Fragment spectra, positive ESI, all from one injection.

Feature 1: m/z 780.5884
ions = [(389.3047, 100, "C25H41O3+"), (392.2919, 18, "C20H43NO4P+"), (294.3153, 11, "C20H40N+"), (121.1011, 5, "C9H13+"), (95.0852, 5, "C7H11+"), (93.0696, 4), (107.0854, 3), (119.0854, 3), (135.1169, 3), (109.1010, 3), (133.1012, 3), (105.0697, 3), (91.0538, 3)]
Annotation: Composition C45H83NO7P+; not identified further. Likely class: Glycerophospholipids. Retention 1364 s.

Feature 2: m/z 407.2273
ions = [(136.9725, 100, "C3H5O2S2+"), (182.9779, 14, "C4H7O4S2+"), (164.9674, 13, "C4H5O3S2+"), (108.9774, 5, "C2H5OS2+"), (106.9616, 4, "C2H3OS2+")]
Annotation: Likely formula C20H38O4S2 ([M+H]+, ion C20H39O4S2+). Retention 680 s.
Chance of each structure for C20H38O4S2 [M+H]+: CCCCC(CC)COC(=O)CSSCC(=O)OCC(CC)CCCC (0.08); CC(C)CCCCCOC(=O)CSSCC(=O)OCCCCCC(C)C (0.05); CCCCCCCCCCCCCCCCOC(=O)CSSCC(=O)O (in silico) (0.04); CC(C)CCC(C)COC(=O)CSSCC(=O)OCC(C)CCC(C)C (0.03); CCCCC(CCC)OC(=O)CSSCC(=O)OC(CCC)CCCC (0.03); something else (0.77)

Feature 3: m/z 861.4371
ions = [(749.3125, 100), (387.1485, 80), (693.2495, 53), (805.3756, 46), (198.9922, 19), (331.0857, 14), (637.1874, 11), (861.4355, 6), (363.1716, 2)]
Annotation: Not annotated. Retention 1042 s.

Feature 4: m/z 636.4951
ions = [(184.0732, 100, "C5H15NO4P+"), (104.1068, 45, "C5H14NO+"), (636.4958, 30, "C34H71NO7P+ (precursor)"), (618.4855, 13), (258.1100, 3), (453.4302, 3, "C29H57O3+ loss of C5H14NO4P")]
Annotation: Lipid LPC 26:0 (C34H70NO7P, [M+H]+), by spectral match. The spectrum gives chain length, not branching or attachment site. (lysophosphatidylcholine). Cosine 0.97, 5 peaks. Retention 1094 s.

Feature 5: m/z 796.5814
ions = [(655.5659, 100, "C43H75O4+ loss of C2H8NO4P"), (796.5737, 23), (184.0732, 22, "C5H15NO4P+"), (95.0853, 6, "C7H11+"), (341.3048, 5, "C21H41O3+"), (358.3103, 5, "C24H40NO+"), (203.1793, 5, "C15H23+"), (109.1010, 5, "C8H13+"), (119.0854, 4, "C9H11+"), (389.3045, 4), (267.2679, 4), (91.0539, 3), (105.0697, 3), (133.1012, 3), (123.1167, 3), (97.1009, 2), (147.1167, 2), (93.0696, 2), (131.0855, 2), (121.1011, 2)]
Annotation: Composition C45H83NO8P+; not identified further. Likely class: Glycerophospholipids. Retention 1322 s.

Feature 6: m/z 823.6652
ions = [(640.6002, 100), (764.5920, 35, "C43H84NNaO6P+ loss of C3H9N"), (146.9818, 12, "C2H5NaO4P+"), (262.2527, 3), (823.6589, 3, "C46H93N2NaO6P+ (precursor)"), (600.6077, 3), (618.6182, 2), (263.2562, 2)]
Annotation: Likely formula C46H93N2O6P ([M+Na]+, ion C46H93N2NaO6P+). Likely class: Sphingolipids. Retention 1428 s.

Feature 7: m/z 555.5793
ions = [(537.5704, 100, "C35H73N2O+ loss of H2O"), (315.3353, 21, "C19H43N2O+"), (555.5808, 18, "C35H75N2O2+ (precursor)"), (264.2686, 12, "C18H34N+"), (121.1011, 4, "C9H13+"), (135.1169, 4), (95.0853, 3), (97.1009, 3), (536.5638, 2), (93.0696, 2)]
Annotation: Level 4: C35H74N2O2 | [M+H]+. Retention 1424 s.

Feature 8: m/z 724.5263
ions = [(361.2736, 100, "C23H37O3+"), (364.2609, 41, "C18H39NO4P+"), (266.2842, 31, "C18H36N+"), (203.1794, 22, "C15H23+"), (119.0855, 19, "C9H11+"), (129.0546, 14, "C6H9O3+"), (133.1012, 14, "C10H13+"), (91.0539, 13, "C7H7+"), (105.0698, 12, "C8H9+"), (121.1011, 12, "C9H13+"), (95.0853, 11, "C7H11+"), (269.2263, 10, "C20H29+"), (93.0696, 10, "C7H9+"), (131.0855, 9, "C10H11+"), (107.0854, 9, "C8H11+"), (147.1167, 8, "C11H15+"), (157.1012, 7, "C12H13+"), (117.0698, 7, "C9H9+"), (145.1013, 6, "C11H13+"), (171.1167, 6, "C13H15+"), (109.1010, 6, "C8H13+"), (135.1169, 6, "C10H15+"), (161.1325, 5, "C12H17+"), (175.1479, 5, "C13H19+"), (185.1326, 4), (159.1167, 4), (97.0646, 4), (123.0804, 3)]
Annotation: Composition C41H75NO7P+; not identified further. Likely class: Glycerophospholipids. Retention 1208 s.

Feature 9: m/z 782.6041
ions = [(641.5865, 100, "C43H77O3+ loss of C2H8NO4P"), (358.3102, 25, "C24H40NO+"), (184.0733, 15, "C5H15NO4P+"), (212.1050, 6, "C7H19NO4P+"), (198.0889, 5, "C6H17NO4P+"), (95.0854, 5, "C7H11+"), (373.3099, 4), (121.1007, 3), (99.1164, 3), (133.1009, 3), (109.1007, 3), (135.1170, 3), (113.1325, 3), (425.3015, 3), (390.3057, 3), (389.3059, 3), (203.1802, 2), (123.1165, 2), (119.0854, 2), (97.1011, 2), (107.0853, 2), (105.0702, 2), (91.0536, 2), (146.9813, 2), (315.2684, 2), (93.0698, 2), (111.1161, 2)]
Annotation: Composition C45H85NO7P+; not identified further. Likely class: Glycerophospholipids. Retention 1372 s.

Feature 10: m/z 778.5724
ions = [(637.5552, 100, "C43H73O3+ loss of C2H8NO4P"), (354.2791, 35, "C24H36NO+"), (387.2887, 13, "C25H39O3+"), (389.3057, 12, "C25H41O3+"), (119.0854, 9, "C9H11+"), (93.0696, 8, "C7H9+"), (145.1011, 7, "C11H13+"), (91.0538, 7, "C7H7+"), (95.0852, 7, "C7H11+"), (425.3027, 6), (131.0853, 6, "C10H11+"), (121.1011, 6, "C9H13+"), (105.0698, 6, "C8H9+"), (369.2807, 6), (117.0698, 5, "C9H9+"), (113.1322, 5, "C8H17+"), (99.1164, 5, "C7H15+"), (133.1015, 5, "C10H13+"), (107.0853, 5, "C8H11+"), (109.1011, 5, "C8H13+"), (734.5230, 5), (159.1166, 4, "C12H15+"), (164.0081, 4), (97.1011, 4, "C7H13+"), (135.1168, 4, "C10H15+"), (157.1008, 4), (147.1172, 4), (161.1326, 4)]
Annotation: Likely formula C45H80NO7P ([M+H]+, ion C45H81NO7P+). Likely class: Glycerophospholipids. Retention 1298 s.

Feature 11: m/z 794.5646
ions = [(653.5496, 100, "C43H73O4+ loss of C2H8NO4P"), (184.0732, 37, "C5H15NO4P+"), (735.5302, 17, "C43H76O7P+ loss of C2H5NO"), (146.9817, 14), (589.5543, 11, "C39H73O3+"), (341.3047, 11, "C21H41O3+"), (95.0852, 10, "C7H11+"), (611.5391, 8, "C41H71O3+ loss of C4H10NO5P"), (91.0539, 7, "C7H7+"), (119.0854, 7, "C9H11+"), (109.1010, 7, "C8H13+"), (356.2943, 7, "C24H38NO+"), (203.1792, 6, "C15H23+"), (97.1009, 6, "C7H13+"), (133.1011, 5, "C10H13+"), (93.0696, 5, "C7H9+"), (105.0697, 5, "C8H9+"), (131.0854, 5, "C10H11+"), (123.1166, 5, "C9H15+"), (267.2684, 4, "C18H35O+"), (111.1167, 4, "C8H15+"), (387.2893, 4), (145.1012, 4), (117.0698, 3), (121.1010, 3), (610.5555, 3), (104.1067, 3), (107.0853, 3)]
Annotation: Composition C45H81NO8P+; not identified further. Likely class: Glycerophospholipids. Retention 1300 s.

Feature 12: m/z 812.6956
ions = [(264.2682, 100, "C18H34N+"), (282.2790, 12, "C18H36NO+"), (252.2684, 10, "C17H34N+"), (632.6389, 7), (184.0732, 5)]
Annotation: Fragments are those of a hexosylceramide. Mass fits HexCer 18:1;O2/24:0, C48H93NO8, as [M+H]+. Double-bond positions are not determined. Retention 1463 s.

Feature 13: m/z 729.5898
ions = [(184.0731, 100, "C5H15NO4P+"), (124.9997, 4), (546.5132, 2)]
Annotation: Level 3: SM 36:2;O2 | C41H81N2O6P | [M+H]+. Retention 1139 s.

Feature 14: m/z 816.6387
ions = [(133.0858, 100, "C6H13O3+"), (177.1120, 29, "C8H17O4+"), (117.0908, 13, "C6H13O2+"), (97.1009, 9, "C7H13+"), (131.0701, 6, "C6H11O3+"), (111.1166, 6, "C8H15+"), (221.1383, 3), (175.0967, 3), (135.1012, 2), (125.1324, 2)]
Annotation: Likely formula C42H86O13 ([M+NH4]+, ion C42H90NO13+). Likely class: Organooxygen compounds. Retention 699 s.
Chance of each structure for C42H86O13 [M+NH4]+: CCCCCCCCCCCCCCCCCCOCCOCCOCCOCCOCCOCCOCCOCCOCCOCCOCCOCCO (0.49); something else (0.51)

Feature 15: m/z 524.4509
ions = [(133.0858, 100), (177.1119, 25), (283.1749, 11, "C12H27O7+"), (97.1009, 6, "C7H13+"), (195.1224, 5, "C8H19O5+"), (111.1167, 5, "C8H15+"), (239.1488, 4, "C10H23O6+"), (117.0907, 3), (162.0853, 3)]
Annotation: Likely formula C28H58O7 ([M+NH4]+, ion C28H62NO7+). Likely class: Organooxygen compounds. Retention 648 s.
Chance of each structure for C28H58O7 [M+NH4]+: CCCCCCCCCCCCCCCCOCCOCCOCCOCCOCCOCCO (0.47); something else (0.53)

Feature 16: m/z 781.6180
ions = [(598.5527, 100), (722.5460, 37, "C40H78NNaO6P+ loss of C3H9N"), (146.9817, 13, "C2H5NaO4P+"), (558.5605, 3), (576.5720, 2), (781.6254, 2, "C43H87N2NaO6P+ (precursor)")]
Annotation: Likely formula C43H87N2O6P ([M+Na]+, ion C43H87N2NaO6P+). Likely class: Sphingolipids. Retention 1323 s.

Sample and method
Mass spectrometer: LTQ Velos ETD
Preparation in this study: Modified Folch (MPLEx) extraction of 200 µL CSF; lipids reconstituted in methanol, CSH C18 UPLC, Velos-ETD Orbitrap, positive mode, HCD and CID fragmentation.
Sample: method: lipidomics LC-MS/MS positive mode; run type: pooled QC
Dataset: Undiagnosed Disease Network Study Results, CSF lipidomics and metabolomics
